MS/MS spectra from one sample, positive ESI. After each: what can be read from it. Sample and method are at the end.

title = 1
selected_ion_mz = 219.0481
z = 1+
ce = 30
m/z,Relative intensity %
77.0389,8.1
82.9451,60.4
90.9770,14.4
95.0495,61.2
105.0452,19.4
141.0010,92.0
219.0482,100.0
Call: Diphenylsulfone, O=S(=O)(c1ccccc1)c1ccccc1; C12H10O2S, [M+H]+. No standard was run. Elutes at 3.7 min.
Chance of each structure for C12H10O2S [M+H]+: Diphenylsulfone, O=S(=O)(c1ccccc1)c1ccccc1: 0.91; other: 0.09
Assigned peaks: 77.0389: C6H5+ phenyl; 95.0495: C6H7O+ (loss of C6H4OS); 141.0010: C6H5O2S+ from *S(=O)(=O)c1ccccc1; 219.0482: C12H11O2S+ (precursor)

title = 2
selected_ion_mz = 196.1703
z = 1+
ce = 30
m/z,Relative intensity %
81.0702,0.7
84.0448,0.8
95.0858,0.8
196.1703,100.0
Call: Ion formula C12H22NO+; adduct and structure open. Elutes at 3.7 min.
Assigned peaks: 81.0702: C6H9+ (loss of C6H13NO); 84.0448: C4H6NO+ (loss of C8H16); 95.0858: C7H11+ (loss of C5H11NO); 196.1703: C12H22NO+ (precursor)

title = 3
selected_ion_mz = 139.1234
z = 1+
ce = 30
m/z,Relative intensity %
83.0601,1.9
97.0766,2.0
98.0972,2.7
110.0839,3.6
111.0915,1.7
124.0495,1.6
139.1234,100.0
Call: Ion formula C8H15N2+; adduct and structure open. Elutes at 3.7 min.
Assigned peaks: 83.0601: C4H7N2+ (loss of C4H8); 97.0766: C5H9N2+ (loss of C3H6); 98.0972: C6H12N+ (loss of C2H3N); 111.0915: C6H11N2+ (loss of C2H4); 139.1234: C8H15N2+ (precursor)

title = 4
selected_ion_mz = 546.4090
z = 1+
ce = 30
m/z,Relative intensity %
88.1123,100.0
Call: No annotation. Elutes at 3.7 min.

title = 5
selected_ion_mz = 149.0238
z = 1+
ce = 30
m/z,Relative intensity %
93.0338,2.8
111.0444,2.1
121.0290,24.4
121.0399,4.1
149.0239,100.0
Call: Ion formula C8H5O3+; adduct and structure open. May be an in-source fragment. Elutes at 3.7 min.
Assigned peaks: 93.0338: C6H5O+ (loss of C2O2); 121.0290: C7H5O2+ (loss of CO); 149.0239: C8H5O3+ (precursor)

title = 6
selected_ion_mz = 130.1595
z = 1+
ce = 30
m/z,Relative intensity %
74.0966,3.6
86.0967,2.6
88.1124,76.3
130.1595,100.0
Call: Ion formula C8H20N+; adduct and structure open. Elutes at 3.7 min.
Assigned peaks: 74.0966: C4H12N+ (loss of C4H8); 88.1124: C5H14N+ (loss of C3H6); 130.1595: C8H20N+ (precursor)

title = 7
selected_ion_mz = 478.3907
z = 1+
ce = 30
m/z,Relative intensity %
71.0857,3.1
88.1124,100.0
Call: Ion formula C29H52NO4+; adduct and structure open. Likely class: Steroids and steroid derivatives. Elutes at 3.8 min.
Assigned peaks: 88.1124: C5H14N+

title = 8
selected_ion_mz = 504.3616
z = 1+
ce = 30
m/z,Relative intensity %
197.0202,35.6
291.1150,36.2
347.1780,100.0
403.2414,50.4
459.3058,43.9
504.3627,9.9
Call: No confident match or formula. Elutes at 3.8 min.

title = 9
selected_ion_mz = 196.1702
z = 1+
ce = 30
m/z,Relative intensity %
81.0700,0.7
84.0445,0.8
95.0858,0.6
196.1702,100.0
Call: Ion formula C12H22NO+; adduct and structure open. Elutes at 3.8 min.
Assigned peaks: 81.0700: C6H9+ (loss of C6H13NO); 84.0445: C4H6NO+ (loss of C8H16); 95.0858: C7H11+ (loss of C5H11NO); 196.1702: C12H22NO+ (precursor)

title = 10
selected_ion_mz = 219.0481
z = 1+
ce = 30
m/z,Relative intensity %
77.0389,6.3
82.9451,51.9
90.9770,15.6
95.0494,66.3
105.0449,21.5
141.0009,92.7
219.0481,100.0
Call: Diphenylsulfone, O=S(=O)(c1ccccc1)c1ccccc1; C12H10O2S, [M+H]+. No standard was run. Likely class: Benzene and substituted derivatives. Elutes at 3.8 min.
Chance of each structure for C12H10O2S [M+H]+: Diphenylsulfone, O=S(=O)(c1ccccc1)c1ccccc1: 0.91; other: 0.09
Assigned peaks: 77.0389: C6H5+ phenyl; 95.0494: C6H7O+ (loss of C6H4OS); 141.0009: C6H5O2S+ from *S(=O)(=O)c1ccccc1; 219.0481: C12H11O2S+ (precursor)

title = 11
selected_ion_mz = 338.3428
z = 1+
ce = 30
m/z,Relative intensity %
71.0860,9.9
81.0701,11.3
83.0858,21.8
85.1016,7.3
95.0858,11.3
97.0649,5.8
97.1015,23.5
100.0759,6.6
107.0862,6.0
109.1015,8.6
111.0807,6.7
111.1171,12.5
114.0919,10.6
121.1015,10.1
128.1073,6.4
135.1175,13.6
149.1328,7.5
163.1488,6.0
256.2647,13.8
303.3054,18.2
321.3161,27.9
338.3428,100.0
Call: Ion formula C22H44NO+; adduct and structure open. May be an in-source fragment. Elutes at 3.8 min.
Assigned peaks: 71.0860: C5H11+; 81.0701: C6H9+; 83.0858: C6H11+; 85.1016: C6H13+; 95.0858: C7H11+; 97.0649: C6H9O+; 97.1015: C7H13+; 100.0759: C5H10NO+; 107.0862: C8H11+; 109.1015: C8H13+; 111.0807: C7H11O+; 111.1171: C8H15+; 114.0919: C6H12NO+; 121.1015: C9H13+; 128.1073: C7H14NO+; 135.1175: C10H15+; 149.1328: C11H17+ (loss of C11H27NO); 163.1488: C12H19+ (loss of C10H25NO); 256.2647: C16H34NO+ (loss of C6H10); 303.3054: C22H39+ (loss of H2O + NH3); 321.3161: C22H41O+ (loss of NH3); 338.3428: C22H44NO+ (precursor)

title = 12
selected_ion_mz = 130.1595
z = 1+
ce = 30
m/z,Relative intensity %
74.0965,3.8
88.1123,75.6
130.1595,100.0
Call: Ion formula C8H20N+; adduct and structure open. Elutes at 3.8 min.
Assigned peaks: 74.0965: C4H12N+ (loss of C4H8); 88.1123: C5H14N+ (loss of C3H6); 130.1595: C8H20N+ (precursor)

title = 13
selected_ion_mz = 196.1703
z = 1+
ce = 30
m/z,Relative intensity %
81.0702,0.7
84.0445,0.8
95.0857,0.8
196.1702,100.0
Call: Ion formula C12H22NO+; adduct and structure open. Elutes at 3.8 min.
Assigned peaks: 81.0702: C6H9+ (loss of C6H13NO); 84.0445: C4H6NO+ (loss of C8H16); 95.0857: C7H11+ (loss of C5H11NO); 196.1702: C12H22NO+ (precursor)

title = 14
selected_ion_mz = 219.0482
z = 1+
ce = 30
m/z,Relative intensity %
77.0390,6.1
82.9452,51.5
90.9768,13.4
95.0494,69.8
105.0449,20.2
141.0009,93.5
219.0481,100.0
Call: Diphenylsulfone, O=S(=O)(c1ccccc1)c1ccccc1; C12H10O2S, [M+H]+. No standard was run. Likely class: Benzene and substituted derivatives. Elutes at 3.8 min.
Chance of each structure for C12H10O2S [M+H]+: Diphenylsulfone, O=S(=O)(c1ccccc1)c1ccccc1: 0.91; other: 0.09
Assigned peaks: 77.0390: C6H5+ phenyl; 95.0494: C6H7O+ (loss of C6H4OS); 141.0009: C6H5O2S+ from *S(=O)(=O)c1ccccc1; 219.0481: C12H11O2S+ (precursor)

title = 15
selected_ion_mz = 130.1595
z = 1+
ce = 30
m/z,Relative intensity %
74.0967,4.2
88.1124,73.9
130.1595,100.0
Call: Ion formula C8H20N+; adduct and structure open. Elutes at 3.8 min.
Assigned peaks: 74.0967: C4H12N+ (loss of C4H8); 88.1124: C5H14N+ (loss of C3H6); 130.1595: C8H20N+ (precursor)

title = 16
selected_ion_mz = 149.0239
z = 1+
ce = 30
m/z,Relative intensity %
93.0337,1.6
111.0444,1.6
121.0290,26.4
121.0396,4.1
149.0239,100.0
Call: Ion formula C8H5O3+; adduct and structure open. May be an in-source fragment. Elutes at 3.8 min.
Assigned peaks: 93.0337: C6H5O+ (loss of C2O2); 121.0290: C7H5O2+ (loss of CO); 149.0239: C8H5O3+ (precursor)

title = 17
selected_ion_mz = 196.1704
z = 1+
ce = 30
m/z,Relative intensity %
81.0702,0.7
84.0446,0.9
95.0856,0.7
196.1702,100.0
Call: Ion formula C12H22NO+; adduct and structure open. Elutes at 3.8 min.
Assigned peaks: 81.0702: C6H9+ (loss of C6H13NO); 84.0446: C4H6NO+ (loss of C8H16); 95.0856: C7H11+ (loss of C5H11NO); 196.1702: C12H22NO+ (precursor)

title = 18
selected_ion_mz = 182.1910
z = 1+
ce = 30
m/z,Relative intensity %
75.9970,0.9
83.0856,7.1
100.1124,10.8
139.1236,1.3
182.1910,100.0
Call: Ion formula C12H24N+; adduct and structure open. Elutes at 3.8 min.
Assigned peaks: 83.0856: C6H11+ (loss of C6H13N); 100.1124: C6H14N+ (loss of C6H10); 182.1910: C12H24N+ (precursor)

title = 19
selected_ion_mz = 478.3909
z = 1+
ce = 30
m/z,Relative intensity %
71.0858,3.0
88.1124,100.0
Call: Ion formula C29H52NO4+; adduct and structure open. Likely class: Steroids and steroid derivatives. Elutes at 3.9 min.
Assigned peaks: 88.1124: C5H14N+

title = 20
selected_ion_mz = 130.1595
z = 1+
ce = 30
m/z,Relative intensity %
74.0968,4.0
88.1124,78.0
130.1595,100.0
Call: Ion formula C8H20N+; adduct and structure open. Likely class: Organonitrogen compounds. Elutes at 3.9 min.
Assigned peaks: 74.0968: C4H12N+ (loss of C4H8); 88.1124: C5H14N+ (loss of C3H6); 130.1595: C8H20N+ (precursor)

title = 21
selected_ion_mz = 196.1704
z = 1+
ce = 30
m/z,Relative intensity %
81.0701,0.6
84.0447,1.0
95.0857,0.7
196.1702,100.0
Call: Ion formula C12H22NO+; adduct and structure open. Elutes at 3.9 min.
Assigned peaks: 81.0701: C6H9+ (loss of C6H13NO); 84.0447: C4H6NO+ (loss of C8H16); 95.0857: C7H11+ (loss of C5H11NO); 196.1702: C12H22NO+ (precursor)

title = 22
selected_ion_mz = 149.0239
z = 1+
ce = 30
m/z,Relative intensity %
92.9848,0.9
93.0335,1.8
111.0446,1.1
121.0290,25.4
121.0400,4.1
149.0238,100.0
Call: Ion formula C8H5O3+; adduct and structure open. May be an in-source fragment. Elutes at 3.9 min.
Assigned peaks: 93.0335: C6H5O+ (loss of C2O2); 121.0290: C7H5O2+ (loss of CO); 149.0238: C8H5O3+ (precursor)

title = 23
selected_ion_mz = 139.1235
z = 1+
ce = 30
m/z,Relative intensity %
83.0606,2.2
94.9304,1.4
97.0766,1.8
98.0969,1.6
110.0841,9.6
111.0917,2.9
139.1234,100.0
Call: C8H15N2+; most likely C8H14N2 as [M+H]+. No structure assigned. Elutes at 3.9 min.
Assigned peaks: 83.0606: C4H7N2+ (loss of C4H8); 97.0766: C5H9N2+ (loss of C3H6); 98.0969: C6H12N+ (loss of C2H3N); 111.0917: C6H11N2+ (loss of C2H4); 139.1234: C8H15N2+ (precursor)

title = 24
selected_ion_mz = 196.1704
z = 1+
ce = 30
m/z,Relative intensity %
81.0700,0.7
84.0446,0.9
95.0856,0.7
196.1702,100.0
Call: Ion formula C12H22NO+; adduct and structure open. Elutes at 3.9 min.
Assigned peaks: 81.0700: C6H9+ (loss of C6H13NO); 84.0446: C4H6NO+ (loss of C8H16); 95.0856: C7H11+ (loss of C5H11NO); 196.1702: C12H22NO+ (precursor)

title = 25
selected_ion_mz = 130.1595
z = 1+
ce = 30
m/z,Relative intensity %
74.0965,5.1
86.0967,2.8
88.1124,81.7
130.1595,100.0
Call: Ion formula C8H20N+; adduct and structure open. Likely class: Organonitrogen compounds. Elutes at 3.9 min.
Assigned peaks: 74.0965: C4H12N+ (loss of C4H8); 88.1124: C5H14N+ (loss of C3H6); 130.1595: C8H20N+ (precursor)

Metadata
Source: Homo sapiens
Mass spectrometer: Thermo Q Exactive Plus Orbitrap
Method: CSH, positive mode
Time: time point 2
Material: jejunum lumen supernatant
This injection: factor: Time point 2
Project: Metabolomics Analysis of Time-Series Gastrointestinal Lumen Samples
